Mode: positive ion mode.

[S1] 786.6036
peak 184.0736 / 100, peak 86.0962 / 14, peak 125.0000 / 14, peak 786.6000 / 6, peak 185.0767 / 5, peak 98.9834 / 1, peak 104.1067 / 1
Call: Lipid: PC 36:2 (C44H84NO8P, [M+H]+). Observed at 15.9 min.
Peaks:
786.6000 precursor
184.0736 C5H15NO4P+
125.0000 C2H6O4P+
86.0962 C5H12N+

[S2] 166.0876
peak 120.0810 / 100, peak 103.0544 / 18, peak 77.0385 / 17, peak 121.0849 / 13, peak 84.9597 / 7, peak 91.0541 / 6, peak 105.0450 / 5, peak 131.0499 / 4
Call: C9H11NO2, seen as [M+H]+; assigned to Phenylalanine, NC(Cc1ccccc1)C(=O)O. Observed at 3.3 min.
Peaks:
120.0810 C8H10N+ phenylalanine immonium
103.0544 C8H7+ (CH5NO2 lost)
91.0541 C7H7+ benzyl/tropylium
77.0385 C6H5+ phenyl
Structure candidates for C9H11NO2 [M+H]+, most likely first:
Phenylalanine, NC(Cc1ccccc1)C(=O)O 0.92
none of these 0.08

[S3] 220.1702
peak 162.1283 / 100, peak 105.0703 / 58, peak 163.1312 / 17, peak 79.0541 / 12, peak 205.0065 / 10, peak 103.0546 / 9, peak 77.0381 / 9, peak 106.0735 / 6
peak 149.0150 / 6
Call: C14H22NO+; most likely C14H21NO as [M+H]+. No structure assigned. Observed at 8.1 min.
Peaks:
162.1283 C11H16N+ (C3H6O lost)
105.0703 C8H9+
103.0546 C8H7+
79.0541 C6H7+
77.0381 C6H5+
Structure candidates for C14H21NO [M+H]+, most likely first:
CC(=O)CC(C)(C)NCCc1ccccc1 (in silico) 0.22
none of these 0.78

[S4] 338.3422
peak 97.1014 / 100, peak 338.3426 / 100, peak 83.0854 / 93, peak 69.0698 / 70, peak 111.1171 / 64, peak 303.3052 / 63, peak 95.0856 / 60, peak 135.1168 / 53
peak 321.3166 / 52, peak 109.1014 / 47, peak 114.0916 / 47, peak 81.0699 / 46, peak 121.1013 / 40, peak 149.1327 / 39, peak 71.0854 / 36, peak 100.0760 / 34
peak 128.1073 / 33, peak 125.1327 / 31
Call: [M+H]+ of FA 22:1 amide, C22H43NO; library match, given at the level the spectrum supports. The chain is known only by its carbons and double bonds. Observed at 21.7 min.
Peaks:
338.3426 precursor
321.3166 C22H41O+ (NH3 lost)
303.3052 C22H39+ (H2O + NH3 lost)
149.1327 C11H17+
135.1168 C10H15+
128.1073 C7H14NO+
125.1327 C9H17+
121.1013 C9H13+
114.0916 C6H12NO+
111.1171 C8H15+
109.1014 C8H13+
100.0760 C5H10NO+
97.1014 C7H13+
95.0856 C7H11+
83.0854 C6H11+
81.0699 C6H9+
71.0854 C5H11+
69.0698 C5H9+

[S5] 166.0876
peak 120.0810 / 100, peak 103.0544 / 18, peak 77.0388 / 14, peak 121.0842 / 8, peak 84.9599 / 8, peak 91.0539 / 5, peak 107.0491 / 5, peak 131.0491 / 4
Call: C9H11NO2, seen as [M+H]+; assigned to Phenylalanine, NC(Cc1ccccc1)C(=O)O. Observed at 3.2 min.
Peaks:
131.0491 C9H7O+ (H2O + NH3 lost)
120.0810 C8H10N+ phenylalanine immonium
107.0491 C7H7O+ (C2H5NO lost)
103.0544 C8H7+ (CH5NO2 lost)
91.0539 C7H7+ benzyl/tropylium
77.0388 C6H5+ phenyl
Structure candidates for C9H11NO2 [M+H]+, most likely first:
Phenylalanine, NC(Cc1ccccc1)C(=O)O 0.93
none of these 0.07

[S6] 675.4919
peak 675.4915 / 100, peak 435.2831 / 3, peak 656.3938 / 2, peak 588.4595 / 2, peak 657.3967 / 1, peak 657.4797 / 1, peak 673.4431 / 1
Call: C37H68N2NaO7+; most likely C37H68N2O7 as [M+Na]+. No structure assigned. Class: Carboxylic acids and derivatives. Observed at 22.8 min.
Peaks:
675.4915 precursor
657.4797 C37H66N2NaO6+ (H2O lost)
Structure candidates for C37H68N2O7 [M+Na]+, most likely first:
CC(C)CCCCCCCC=CCCC(=O)OC(CCCCCCCCCCCC(C)C)CC(=O)NCC(=O)NC(CO)C(=O)O 0.45
CCCCCC=CCCCCCCCC(=O)OC(CCCCCCCC)CCCCCCCC(=O)NCC(=O)NC(CO)C(=O)O 0.10
none of these 0.45

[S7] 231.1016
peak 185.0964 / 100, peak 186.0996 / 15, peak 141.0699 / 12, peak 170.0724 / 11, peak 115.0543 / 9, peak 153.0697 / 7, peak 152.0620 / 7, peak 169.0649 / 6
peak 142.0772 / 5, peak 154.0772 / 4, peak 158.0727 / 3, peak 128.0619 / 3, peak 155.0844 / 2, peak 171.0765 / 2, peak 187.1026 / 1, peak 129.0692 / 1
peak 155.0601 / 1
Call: Composition C14H15O3+; not identified further. Observed at 12.3 min.
Peaks:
185.0964 C13H13O+ (CH2O2 lost)
170.0724 C12H10O+•
169.0649 C12H9O+ (C2H6O2 lost)
153.0697 C12H9+ (C2H6O3 lost)
141.0699 C11H9+ (C3H6O3 lost)
115.0543 C9H7+

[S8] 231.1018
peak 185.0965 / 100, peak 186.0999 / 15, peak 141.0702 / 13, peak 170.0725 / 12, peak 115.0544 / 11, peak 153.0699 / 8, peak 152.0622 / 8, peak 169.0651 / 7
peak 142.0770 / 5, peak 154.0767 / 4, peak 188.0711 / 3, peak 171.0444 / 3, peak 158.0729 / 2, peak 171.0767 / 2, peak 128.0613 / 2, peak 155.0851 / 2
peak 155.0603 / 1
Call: Composition C14H15O3+; not identified further. Observed at 12.3 min.
Peaks:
185.0965 C13H13O+ (CH2O2 lost)
170.0725 C12H10O+•
169.0651 C12H9O+ (C2H6O2 lost)
153.0699 C12H9+ (C2H6O3 lost)
141.0702 C11H9+ (C3H6O3 lost)
115.0544 C9H7+

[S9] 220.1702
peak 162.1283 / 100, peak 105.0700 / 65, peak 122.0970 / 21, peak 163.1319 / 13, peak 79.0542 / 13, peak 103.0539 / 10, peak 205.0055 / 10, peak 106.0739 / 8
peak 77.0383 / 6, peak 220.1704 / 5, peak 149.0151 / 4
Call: C14H22NO+; most likely C14H21NO as [M+H]+. No structure assigned. Observed at 7.8 min.
Peaks:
220.1704 precursor
162.1283 C11H16N+ (C3H6O lost)
122.0970 C8H12N+ (C6H10O lost)
105.0700 C8H9+
103.0539 C8H7+
79.0542 C6H7+
77.0383 C6H5+
Structure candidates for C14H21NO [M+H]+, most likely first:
CC(=O)CC(C)(C)NCCc1ccccc1 (in silico) 0.22
none of these 0.78

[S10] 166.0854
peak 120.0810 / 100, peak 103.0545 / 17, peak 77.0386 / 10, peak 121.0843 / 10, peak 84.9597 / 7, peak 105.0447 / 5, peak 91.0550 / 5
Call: C9H11NO2, seen as [M+H]+; assigned to Phenylalanine, NC(Cc1ccccc1)C(=O)O. Class: Carboxylic acids and derivatives. Observed at 3.3 min.
Peaks:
120.0810 C8H10N+ phenylalanine immonium
103.0545 C8H7+ (CH5NO2 lost)
91.0550 C7H7+ benzyl/tropylium
77.0386 C6H5+ phenyl
Structure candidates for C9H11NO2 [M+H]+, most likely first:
Phenylalanine, NC(Cc1ccccc1)C(=O)O 0.93
none of these 0.07

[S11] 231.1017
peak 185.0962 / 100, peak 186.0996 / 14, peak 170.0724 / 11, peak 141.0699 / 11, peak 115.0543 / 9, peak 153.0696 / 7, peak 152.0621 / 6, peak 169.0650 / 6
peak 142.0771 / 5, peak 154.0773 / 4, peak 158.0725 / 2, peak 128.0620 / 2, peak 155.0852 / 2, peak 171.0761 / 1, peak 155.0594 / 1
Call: Composition C14H15O3+; not identified further. Observed at 12.3 min.
Peaks:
185.0962 C13H13O+ (CH2O2 lost)
170.0724 C12H10O+•
169.0650 C12H9O+ (C2H6O2 lost)
153.0696 C12H9+ (C2H6O3 lost)
141.0699 C11H9+ (C3H6O3 lost)
115.0543 C9H7+

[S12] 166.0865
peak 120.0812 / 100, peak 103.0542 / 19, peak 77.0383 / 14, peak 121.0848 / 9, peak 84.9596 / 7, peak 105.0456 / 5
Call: C9H11NO2, seen as [M+H]+; assigned to Phenylalanine, NC(Cc1ccccc1)C(=O)O. Observed at 3.1 min.
Peaks:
120.0812 C8H10N+ phenylalanine immonium
103.0542 C8H7+ (CH5NO2 lost)
77.0383 C6H5+ phenyl
Structure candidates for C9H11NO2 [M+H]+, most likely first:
Phenylalanine, NC(Cc1ccccc1)C(=O)O 0.92
none of these 0.08

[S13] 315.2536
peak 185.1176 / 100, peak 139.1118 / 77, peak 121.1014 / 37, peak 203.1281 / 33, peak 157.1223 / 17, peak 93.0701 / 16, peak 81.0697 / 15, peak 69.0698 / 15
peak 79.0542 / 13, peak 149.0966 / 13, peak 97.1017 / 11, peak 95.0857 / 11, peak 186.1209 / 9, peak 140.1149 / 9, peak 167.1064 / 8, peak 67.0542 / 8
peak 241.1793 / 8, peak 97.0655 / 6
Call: C18H34O4, seen as [M+H]+. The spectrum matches Dibutyl sebacate, O(CCCC)C(=O)CCCCCCCCC(=O)OCCCC (MSI level 2). Observed at 18.4 min.
Peaks:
241.1793 C14H25O3+ (C4H10O lost)
203.1281 C10H19O4+
185.1176 C10H17O3+
167.1064 C10H15O2+
157.1223 C9H17O2+
149.0966 C10H13O+
139.1118 C9H15O+
121.1014 C9H13+
97.1017 C7H13+
97.0655 C6H9O+
95.0857 C7H11+
93.0701 C7H9+
81.0697 C6H9+
79.0542 C6H7+
69.0698 C5H9+
67.0542 C5H7+

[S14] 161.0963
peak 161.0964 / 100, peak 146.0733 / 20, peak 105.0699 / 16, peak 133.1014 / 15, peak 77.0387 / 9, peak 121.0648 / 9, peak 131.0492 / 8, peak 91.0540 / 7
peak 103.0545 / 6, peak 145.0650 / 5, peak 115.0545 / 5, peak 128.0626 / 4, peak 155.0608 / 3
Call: Composition C11H13O+; not identified further. Observed at 12.9 min.
Peaks:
161.0964 precursor
146.0733 C10H10O+•
145.0650 C10H9O+ (CH4 lost)
133.1014 C10H13+ (CO lost)
131.0492 C9H7O+ (C2H6 lost)
128.0626 C10H8+•
121.0648 C8H9O+ (C3H4 lost)
115.0545 C9H7+ (C2H6O lost)
105.0699 C8H9+ (C3H4O lost)
103.0545 C8H7+ (C3H6O lost)
91.0540 C7H7+ (C4H6O lost)
77.0387 C6H5+ (C5H8O lost)
Structure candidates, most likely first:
2,8-dimethyl-3,4-dihydro-2H-chromen-4-ol, Cc1cccc2c1OC(C)CC2O as [M+H-H2O]+ 0.04
2,6-dimethyl-2H-chromene, Cc1ccc2c(c1)C=CC(C)O2 as [M+H]+ 0.03
2,7-dimethyl-2H-chromene, Cc1ccc2c(c1)OC(C)C=C2 as [M+H]+ 0.03
Cc1ccc2c(c1)C(O)C(C)CO2 as [M+H-H2O]+ (in silico) 0.03
none of these 0.87

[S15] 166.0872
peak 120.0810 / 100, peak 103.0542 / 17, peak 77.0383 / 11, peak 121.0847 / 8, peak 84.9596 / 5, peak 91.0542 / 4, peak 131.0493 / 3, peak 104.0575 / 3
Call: C9H11NO2, seen as [M+H]+; assigned to Phenylalanine, NC(Cc1ccccc1)C(=O)O. Observed at 3.3 min.
Peaks:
120.0810 C8H10N+ phenylalanine immonium
103.0542 C8H7+ (CH5NO2 lost)
91.0542 C7H7+ benzyl/tropylium
77.0383 C6H5+ phenyl
Structure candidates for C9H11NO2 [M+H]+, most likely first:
Phenylalanine, NC(Cc1ccccc1)C(=O)O 0.93
none of these 0.07

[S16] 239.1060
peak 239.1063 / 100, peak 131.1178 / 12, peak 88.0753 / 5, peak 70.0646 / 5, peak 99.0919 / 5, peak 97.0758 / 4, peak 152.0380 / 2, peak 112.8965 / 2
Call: C8H18N2O4S, [M+H]+: 4-(2-Hydroxyethyl)-1-piperazineethanesulfonic acid or an isomer (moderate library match). O=S(=O)([O-])CCN1CC[NH+](CCO)CC1. Observed at 1.1 min.
Peaks:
239.1063 precursor
152.0380 C4H10NO3S+ (C4H9NO lost)
131.1178 C6H15N2O+
99.0919 C5H11N2+
97.0758 C5H9N2+
88.0753 C4H10NO+
70.0646 C4H8N+

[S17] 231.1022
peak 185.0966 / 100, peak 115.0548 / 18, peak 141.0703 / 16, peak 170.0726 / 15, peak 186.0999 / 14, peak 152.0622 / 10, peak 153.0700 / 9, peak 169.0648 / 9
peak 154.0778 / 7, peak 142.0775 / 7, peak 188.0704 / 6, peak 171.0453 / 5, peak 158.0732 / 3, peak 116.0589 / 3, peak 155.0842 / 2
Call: Composition C14H15O3+; not identified further. Observed at 12.2 min.
Peaks:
185.0966 C13H13O+ (CH2O2 lost)
171.0453 C11H7O2+ (C3H8O lost)
170.0726 C12H10O+•
169.0648 C12H9O+ (C2H6O2 lost)
153.0700 C12H9+ (C2H6O3 lost)
152.0622 C12H8+•
141.0703 C11H9+ (C3H6O3 lost)
115.0548 C9H7+

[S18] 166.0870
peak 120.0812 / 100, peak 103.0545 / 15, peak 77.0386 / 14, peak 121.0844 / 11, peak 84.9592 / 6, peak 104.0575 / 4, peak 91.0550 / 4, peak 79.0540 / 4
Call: C9H11NO2, seen as [M+H]+; assigned to Phenylalanine, NC(Cc1ccccc1)C(=O)O. Observed at 3.1 min.
Peaks:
120.0812 C8H10N+ phenylalanine immonium
103.0545 C8H7+ (CH5NO2 lost)
77.0386 C6H5+ phenyl
Structure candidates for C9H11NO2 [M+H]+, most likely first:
Phenylalanine, NC(Cc1ccccc1)C(=O)O 0.92
none of these 0.08

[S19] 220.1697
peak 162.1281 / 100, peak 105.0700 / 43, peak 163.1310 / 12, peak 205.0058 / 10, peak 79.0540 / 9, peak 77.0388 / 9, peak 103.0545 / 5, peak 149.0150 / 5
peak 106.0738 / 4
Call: C14H22NO+; most likely C14H21NO as [M+H]+. No structure assigned. Observed at 8.1 min.
Peaks:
162.1281 C11H16N+ (C3H6O lost)
105.0700 C8H9+
103.0545 C8H7+
79.0540 C6H7+
77.0388 C6H5+
Structure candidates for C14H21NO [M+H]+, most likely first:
CC(=O)CC(C)(C)NCCc1ccccc1 (in silico) 0.22
none of these 0.78

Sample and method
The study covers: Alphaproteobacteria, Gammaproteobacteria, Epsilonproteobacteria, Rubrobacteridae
Acquired on: maXis
Sample metadata: extract: acetone extract of biomass; method: C18 reversed phase, positive ESI, maXis QToF; material: bacterial cells
Title: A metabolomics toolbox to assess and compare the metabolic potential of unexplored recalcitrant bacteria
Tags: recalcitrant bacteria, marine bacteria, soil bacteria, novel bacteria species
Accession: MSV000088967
